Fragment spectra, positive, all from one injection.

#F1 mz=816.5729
95.0855; 146 [C7H11+] / 97.1012; 89 [C7H13+] / 109.1012; 113 [C8H13+] / 111.1165; 49 [C8H15+] / 121.1011; 108 [C9H13+] / 123.1169; 49 [C9H15+] / 135.1166; 89 [C10H15+] / 184.0731; 1000 [C5H15NO4P+] / 185.0763; 58 / 631.5660; 139 [C41H75O4+]
Annotation: Ion C44H83NO10P+, likely [M+H]+ of C44H82NO10P; structure open. Estimated probability 0.96. RT 30.2 min.

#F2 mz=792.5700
184.0163; 67 [C7H7NO3P+] / 605.5938; 135 / 606.6082; 192 / 607.5637; 1000 [C39H75O4+] / 608.1973; 52 / 651.5701; 22 / 774.5986; 36
Annotation: [M+H]+ of PS 36:0, C42H82NO10P (rule-based lipid annotation). RT 31.7 min.

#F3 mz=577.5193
95.0855; 627 [C7H11+] / 97.1012; 301 [C7H13+] / 109.1011; 460 [C8H13+] / 111.1167; 136 [C8H15+] / 121.1011; 238 [C9H13+] / 123.1167; 253 [C9H15+] / 135.1167; 233 [C10H15+] / 239.2367; 118 [C16H31O+] / 265.2522; 196 [C18H33O+] / 577.5188; 1000 [precursor]
Annotation: Composition C37H69O4+; not identified further. Estimated probability 1.00. RT 29.7 min.

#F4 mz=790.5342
91.0544; 94 [C7H7+] / 93.0700; 101 [C7H9+] / 95.0856; 146 [C7H11+] / 109.1012; 102 [C8H13+] / 121.1013; 111 [C9H13+] / 131.0855; 111 [C10H11+] / 184.0734; 585 [C5H15NO4P+] / 265.2526; 123 [C18H33O+] / 339.2894; 117 [C21H39O3+] / 649.5198; 1000 [C43H69O4+]
Annotation: Composition C45H77NO8P+; not identified further. Estimated probability 1.00. RT 38.6 min.

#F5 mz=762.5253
95.0855; 97 [C7H11+] / 97.1013; 36 / 109.1008; 55 [C8H13+] / 121.1011; 51 [C9H13+] / 135.1168; 35 / 184.0731; 1000 / 185.0770; 200 / 237.2223; 38 / 324.2524; 37 / 577.5187; 773 [C37H69O4+]
Annotation: Level 3: PS 34:1 | C40H76NO10P | [M+H]+. Sum composition; the individual chains are not resolved. RT 27.3 min.

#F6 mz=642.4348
91.0542; 1000 [C7H7+] / 95.0490; 22 / 95.0855; 50 [C7H11+] / 97.1015; 22 / 105.0334; 148 [C7H5O+] / 105.0697; 23 / 109.1010; 32 / 111.0440; 159 [C6H7O2+] / 123.1168; 23 / 129.0544; 194 [C6H9O3+]
Annotation: Ion C38H60NO7+, likely [M+NH4]+ of C38H56O7; structure open. Estimated probability 0.97. RT 30.4 min.
Structure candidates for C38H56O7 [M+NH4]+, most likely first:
  CCCCCCCCCCCCCCCCCC(=O)OCC(O)C1OC(c2ccccc2)OC2COC(c3ccccc3)OC21: 0.12
  CC(C)CCCCCCCCCCCCCCC(=O)OCC(O)C1OC(c2ccccc2)OC2COC(c3ccccc3)OC21: 0.04
  something else: 0.84

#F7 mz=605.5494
95.0855; 681 [C7H11+] / 97.1011; 390 [C7H13+] / 109.1010; 461 [C8H13+] / 111.1167; 208 [C8H15+] / 121.1011; 255 [C9H13+] / 123.1167; 236 [C9H15+] / 135.1167; 250 [C10H15+] / 265.2522; 221 [C18H33O+] / 549.3124; 147 / 605.5492; 1000 [precursor]
Annotation: Composition C39H73O4+; not identified further. Estimated probability 1.00. RT 35.5 min.

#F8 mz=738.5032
95.0856; 49 [C7H11+] / 119.0855; 40 / 121.1012; 46 [C9H13+] / 133.1012; 35 / 135.1168; 39 / 184.0732; 1000 [C5H15NO4P+] / 203.1794; 48 [C15H23+] / 237.2210; 38 / 311.2579; 338 [C19H35O3+] / 597.4876; 294 [C39H65O4+]
Annotation: Composition C41H73NO8P+; not identified further. Class: Glycerophospholipids. Estimated probability 0.99. RT 34.6 min.

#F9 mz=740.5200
91.0541; 44 [C7H7+] / 95.0855; 110 [C7H11+] / 109.1010; 64 [C8H13+] / 119.0854; 75 [C9H11+] / 133.1011; 47 [C10H13+] / 184.0732; 1000 [C5H15NO4P+] / 203.1795; 72 [C15H23+] / 313.2734; 559 [C19H37O3+] / 367.2843; 49 [C22H39O4+] / 599.5026; 312 [C39H67O4+]
Annotation: Composition C41H75NO8P+; not identified further. Estimated probability 1.00. RT 40.3 min.

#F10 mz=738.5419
95.0855; 141 [C7H11+] / 119.0855; 232 [C9H11+] / 121.1012; 154 [C9H13+] / 129.0545; 179 [C6H9O3+] / 133.1010; 166 [C10H13+] / 184.0731; 151 [C5H15NO4P+] / 203.1792; 249 [C15H23+] / 280.2996; 375 [C19H38N+] / 361.2733; 1000 [C23H37O3+] / 378.2762; 635 [C19H41NO4P+]
Annotation: Composition C42H77NO7P+; not identified further. Estimated probability 1.00. RT 45.7 min.

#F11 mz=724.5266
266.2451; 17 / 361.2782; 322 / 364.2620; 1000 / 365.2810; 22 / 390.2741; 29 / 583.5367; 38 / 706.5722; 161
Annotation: Composition C41H75NO7P+; not identified further. Estimated probability 0.97. RT 41.9 min.

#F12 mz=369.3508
95.0856; 215 [C7H11+] / 109.1012; 271 [C8H13+] / 135.1168; 321 [C10H15+] / 147.1168; 452 [C11H15+] / 149.1324; 184 [C11H17+] / 161.1324; 372 [C12H17+] / 175.1481; 172 [C13H19+] / 215.1794; 160 [C16H23+] / 243.2106; 144 [C18H27+] / 369.3514; 1000 [precursor]
Annotation: Composition C27H45+; not identified further. Estimated probability 1.00. RT 40.1 min.

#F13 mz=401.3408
95.0856; 463 [C7H11+] / 109.1011; 302 [C8H13+] / 123.1167; 199 [C9H15+] / 147.1168; 213 [C11H15+] / 159.1167; 237 [C12H15+] / 175.1116; 480 [C12H15O+] / 189.1272; 242 [C13H17O+] / 365.3199; 381 [C27H41+] / 383.3304; 1000 [C27H43O+] / 401.3412; 311 [precursor]
Annotation: Ion C27H45O2+, likely [M+H]+ of C27H44O2; structure open. Class: Steroids and steroid derivatives. Estimated probability 0.91. RT 28.0 min.
Structure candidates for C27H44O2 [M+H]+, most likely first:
  CC(C)CCCC(C)C1CCC2C3CC(O)C4=CC(=O)CCC4(C)C3CCC12C: 0.15
  CC(C)CCCC(C)C1CCC2C3CCC45OC4C(=O)CCC5(C)C3CCC12C: 0.08
  CC(C)CCCC(C)C1CCC2C3C(O)CC4=CCC(=O)CC4(C)C3CCC12C: 0.07
  something else: 0.70

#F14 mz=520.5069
95.0855; 11 / 252.2684; 134 [C17H34N+] / 256.2633; 19 / 264.2684; 1000 [C18H34N+] / 282.2790; 164 [C18H36NO+]
Annotation: Lipid: Cer 18:1;O2/16:0 (C34H67NO3, [M+H-H2O]+). RT 43.9 min.

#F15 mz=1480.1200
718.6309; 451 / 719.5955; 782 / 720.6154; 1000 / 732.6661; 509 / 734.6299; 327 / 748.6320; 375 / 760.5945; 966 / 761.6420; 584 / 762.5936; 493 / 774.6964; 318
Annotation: No annotation. RT 44.6 min.

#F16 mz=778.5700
95.0855; 185 [C7H11+] / 97.1012; 492 [C7H13+] / 111.1168; 285 [C8H15+] / 184.0732; 1000 [C5H15NO4P+] / 185.0770; 180 / 186.0779; 139 / 387.2903; 125 [C25H39O3+] / 388.2918; 203 / 389.2950; 169 / 637.5562; 274 [C43H73O3+]
Annotation: Tentative composition C45H81NO7P+. Estimated probability 0.74. RT 44.3 min.

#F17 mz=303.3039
95.0856; 153 [C7H11+] / 107.0856; 108 [C8H11+] / 109.1012; 119 [C8H13+] / 121.1012; 261 [C9H13+] / 123.1168; 74 [C9H15+] / 135.1168; 369 [C10H15+] / 149.1324; 271 [C11H17+] / 163.1480; 163 [C12H19+] / 177.1637; 99 [C13H21+] / 303.3044; 1000 [precursor]
Annotation: Composition C22H39+; not identified further. Estimated probability 1.00. RT 29.1 min.
Structure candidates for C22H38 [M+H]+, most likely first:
  CCC=CCC=CCC=CCC=CCCCCCCCCC (in silico): 0.11
  something else: 0.89

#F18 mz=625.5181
91.0543; 246 [C7H7+] / 93.0699; 249 [C7H9+] / 95.0856; 555 [C7H11+] / 109.1011; 317 [C8H13+] / 119.0855; 376 [C9H11+] / 121.1011; 360 [C9H13+] / 133.1011; 259 [C10H13+] / 135.1167; 266 [C10H15+] / 339.2891; 1000 [C21H39O3+] / 625.5189; 248 [precursor]
Annotation: Ion C41H69O4+, likely [M+H-H2O]+ of C41H70O5; structure open. Estimated probability 0.98. RT 39.7 min.

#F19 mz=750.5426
95.0856; 104 [C7H11+] / 119.0855; 120 [C9H11+] / 133.1010; 104 [C10H13+] / 184.0732; 407 [C5H15NO4P+] / 185.0769; 91 / 266.2841; 162 [C18H36N+] / 361.2729; 237 [C23H37O3+] / 364.2605; 254 [C18H39NO4P+] / 387.2889; 1000 [C25H39O3+] / 390.2762; 133 [C20H41NO4P+]
Annotation: Composition C43H77NO7P+; not identified further. Estimated probability 1.00. RT 44.1 min.

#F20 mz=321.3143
95.0856; 336 [C7H11+] / 97.1012; 400 [C7H13+] / 109.1011; 277 [C8H13+] / 111.1168; 209 [C8H15+] / 121.1011; 150 [C9H13+] / 123.1168; 177 [C9H15+] / 135.1168; 184 [C10H15+] / 149.1324; 135 [C11H17+] / 303.3044; 307 [C22H39+] / 321.3149; 1000 [precursor]
Annotation: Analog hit: Lactobacillic acid | CCCCCCC1CC1CCCCCCCCCC(=O)O | [M+H-H2O]+ | delta +42.0470 | +C3H6. Ion formula C22H41O+. RT 29.0 min.

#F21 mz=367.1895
147.0440; 46 [C9H7O2+] / 233.1536; 152 [C15H21O2+] / 249.1484; 24 [C15H21O3+] / 255.0652; 8 / 273.0674; 11 / 311.1278; 42 [C19H19O4+] / 321.1849; 28 [C22H25O2+] / 339.0787; 10 / 349.1799; 249 [C23H25O3+] / 367.1903; 1000 [precursor]
Annotation: Composition C23H27O4+; not identified further. Estimated probability 0.99. RT 34.2 min.

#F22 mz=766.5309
95.0855; 34 / 109.1012; 25 / 119.0855; 30 / 121.1011; 26 / 133.1011; 21 / 184.0732; 1000 [C5H15NO4P+] / 203.1793; 36 / 265.2522; 26 / 339.2892; 217 [C21H39O3+] / 625.5190; 165 [C41H69O4+]
Annotation: Composition C43H77NO8P+; not identified further. Class: Glycerophospholipids. Estimated probability 0.99. RT 39.5 min.

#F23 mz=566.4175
95.0853; 18 / 104.1070; 689 [C5H14NO+] / 109.1004; 16 / 124.9997; 30 / 155.0099; 49 [C3H8O5P+] / 184.0731; 138 [C5H15NO4P+] / 216.0630; 16 / 298.3104; 26 / 394.4034; 86 [C26H52NO+] / 425.3981; 1000 [C27H53O3+]
Annotation: Composition C29H61NO7P+; not identified further. Class: Glycerophospholipids. Estimated probability 1.00. RT 34.0 min.

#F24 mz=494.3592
142.0262; 10 / 155.0103; 35 / 322.3465; 1000 [C22H44N+] / 340.3571; 434 [C22H46NO+] / 420.3228; 107 [C22H47NO4P+] / 476.3494; 175 [C25H51NO5P+] / 494.3613; 104 [precursor]
Annotation: [M+H]+ of LPE O-20:1, C25H52NO6P. Estimated probability 0.91. RT 27.1 min.

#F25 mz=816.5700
95.0856; 107 [C7H11+] / 97.1011; 59 [C7H13+] / 109.1011; 80 [C8H13+] / 121.1012; 56 [C9H13+] / 135.1167; 69 [C10H15+] / 184.0732; 1000 / 265.2524; 77 [C18H33O+] / 293.2836; 74 [C20H37O+] / 605.5493; 89 [C39H73O4+] / 631.5653; 752 [C41H75O4+]
Annotation: PS 38:2, C44H82NO10P, [M+H]+; phosphatidylserine by its class-specific fragments. RT 29.1 min.

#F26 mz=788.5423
95.0854; 147 [C7H11+] / 97.1012; 54 [C7H13+] / 109.1010; 88 [C8H13+] / 121.1011; 49 [C9H13+] / 123.1162; 48 [C9H15+] / 135.1169; 43 [C10H15+] / 184.0730; 902 / 265.2522; 71 [C18H33O+] / 339.2888; 42 [C21H39O3+] / 603.5339; 1000 [C39H71O4+]
Annotation: Level 3: PS 36:2 | C42H78NO10P | [M+H]+. RT 27.4 min.

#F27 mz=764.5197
93.0699; 112 [C7H9+] / 95.0854; 176 [C7H11+] / 119.0855; 107 [C9H11+] / 121.1011; 145 [C9H13+] / 131.0855; 124 [C10H11+] / 135.1168; 117 [C10H15+] / 184.0731; 883 [C5H15NO4P+] / 265.2524; 126 [C18H33O+] / 339.2890; 1000 [C21H39O3+] / 623.5022; 764 [C41H67O4+]
Annotation: Composition C43H75NO8P+; not identified further. Estimated probability 1.00. RT 36.7 min.

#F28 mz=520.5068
184.0734; 15 / 233.1537; 36 / 252.2687; 123 [C17H34N+] / 256.2637; 24 / 263.2564; 18 / 264.2686; 1000 [C18H34N+] / 282.2792; 202 [C18H36NO+] / 288.2898; 63 [C17H38NO2+] / 502.4986; 26 / 520.5095; 23 [precursor]
Annotation: Lipid: Cer 18:1;O2/16:0 (C34H67NO3, [M+H-H2O]+). RT 38.6 min.

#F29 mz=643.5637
93.0698; 604 [C7H9+] / 95.0854; 937 [C7H11+] / 97.1011; 317 [C7H13+] / 107.0854; 372 [C8H11+] / 109.1010; 606 [C8H13+] / 121.1010; 436 [C9H13+] / 123.1167; 280 [C9H15+] / 135.1166; 335 [C10H15+] / 191.1791; 244 [C14H23+] / 643.5654; 1000 [precursor]
Annotation: Tentative composition C42H75O4+. RT 29.0 min.

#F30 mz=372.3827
106.0863; 20 / 298.3105; 144 [C19H40NO+] / 316.3207; 1000 [C19H42NO2+] / 372.3834; 804 [precursor]
Annotation: Composition C23H50NO2+; not identified further. Estimated probability 0.99. RT 28.5 min.

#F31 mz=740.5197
91.0543; 65 [C7H7+] / 93.0699; 47 [C7H9+] / 95.0855; 114 [C7H11+] / 105.0697; 47 [C8H9+] / 109.1011; 62 [C8H13+] / 119.0854; 73 [C9H11+] / 124.9997; 43 [C2H6O4P+] / 133.1010; 50 [C10H13+] / 184.0731; 1000 [C5H15NO4P+] / 313.2732; 164 [C19H37O3+]
Annotation: Composition C41H75NO8P+; not identified further. Estimated probability 1.00. RT 39.2 min.

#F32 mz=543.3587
225.0675; 30 / 281.1298; 19 / 319.1092; 23 / 375.1714; 243 [C21H28O4P+] / 413.2238; 15 / 431.2340; 1000 [C25H36O4P+] / 469.2890; 26 / 487.2967; 262 [C29H44O4P+] / 543.3598; 19 [precursor]
Annotation: Ion C33H52O4P+, likely [M+H]+ of C33H51O4P; structure open. Estimated probability 0.91. RT 27.5 min.

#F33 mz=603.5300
95.0855; 1000 [C7H11+] / 97.1012; 474 [C7H13+] / 109.1011; 661 [C8H13+] / 111.1169; 226 [C8H15+] / 121.1011; 532 [C9H13+] / 123.1167; 299 [C9H15+] / 135.1167; 508 [C10H15+] / 149.1323; 235 [C11H17+] / 265.2523; 294 [C18H33O+] / 603.5333; 774 [precursor]
Annotation: Ion C39H71O4+, likely [M+H-H2O]+ of C39H72O5; structure open. Estimated probability 0.96. RT 34.3 min.

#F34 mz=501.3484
241.2162; 22 / 333.1611; 158 [C19H26O3P+] / 389.2237; 1000 [C23H34O3P+] / 445.2864; 203 [C27H42O3P+] / 501.3469; 18 [precursor]
Annotation: Ion C31H50O3P+, likely [M+H]+ of C31H49O3P; structure open. Estimated probability 0.97. RT 30.6 min.

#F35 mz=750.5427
93.0699; 120 [C7H9+] / 95.0855; 130 [C7H11+] / 119.0854; 140 [C9H11+] / 203.1793; 117 [C15H23+] / 266.2839; 128 [C18H36N+] / 292.2997; 129 [C20H38N+] / 361.2730; 356 [C23H37O3+] / 364.2604; 252 [C18H39NO4P+] / 387.2888; 1000 [C25H39O3+] / 390.2757; 224 [C20H41NO4P+]
Annotation: Composition C43H77NO7P+; not identified further. Class: Glycerophospholipids. Estimated probability 1.00. RT 43.1 min.

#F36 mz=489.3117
265.0621; 22 / 321.1248; 253 [C17H22O4P+] / 377.1871; 1000 [C21H30O4P+] / 433.2495; 172 [C25H38O4P+] / 489.3079; 11 [precursor]
Annotation: Ion C29H46O4P+, likely [M+H]+ of C29H45O4P; structure open. Estimated probability 0.92. RT 27.8 min.
Structure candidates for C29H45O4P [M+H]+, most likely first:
  bis(2,4-ditert-butylphenyl) methyl phosphate, COP(=O)(Oc1ccc(C(C)(C)C)cc1C(C)(C)C)Oc1ccc(C(C)(C)C)cc1C(C)(C)C: 0.20
  something else: 0.80

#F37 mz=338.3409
95.0856; 166 [C7H11+] / 97.1012; 247 [C7H13+] / 109.1012; 148 [C8H13+] / 111.1168; 179 [C8H15+] / 114.0913; 160 [C6H12NO+] / 135.1168; 196 [C10H15+] / 149.1325; 166 [C11H17+] / 303.3044; 451 [C22H39+] / 321.3152; 420 [C22H41O+] / 338.3413; 1000 [precursor]
Annotation: Ion C22H44NO+, likely [M+H]+ of C22H43NO; structure open. Estimated probability 0.97. RT 28.8 min.

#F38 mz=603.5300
95.0855; 820 [C7H11+] / 97.1011; 348 [C7H13+] / 109.1011; 562 [C8H13+] / 111.1168; 185 [C8H15+] / 121.1011; 452 [C9H13+] / 123.1167; 277 [C9H15+] / 135.1166; 399 [C10H15+] / 149.1323; 222 [C11H17+] / 265.2521; 358 [C18H33O+] / 603.5342; 1000 [precursor]
Annotation: Ion C39H71O4+, likely [M+H-H2O]+ of C39H72O5; structure open. Estimated probability 0.96. RT 35.4 min.

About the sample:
Organism or sample type: Homo sapiens
Instrument: LTQ Orbitrap Velos
Preparation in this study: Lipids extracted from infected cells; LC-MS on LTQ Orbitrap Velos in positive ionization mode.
This injection: strain: 2B4; method: lipidomics, positive ionization, LTQ Orbitrap Velos; dose: MOI 5; treatment: mock infection; time: 72 h post-infection; material: cells
Title: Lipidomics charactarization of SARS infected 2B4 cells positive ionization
Tags: proteomics
Repository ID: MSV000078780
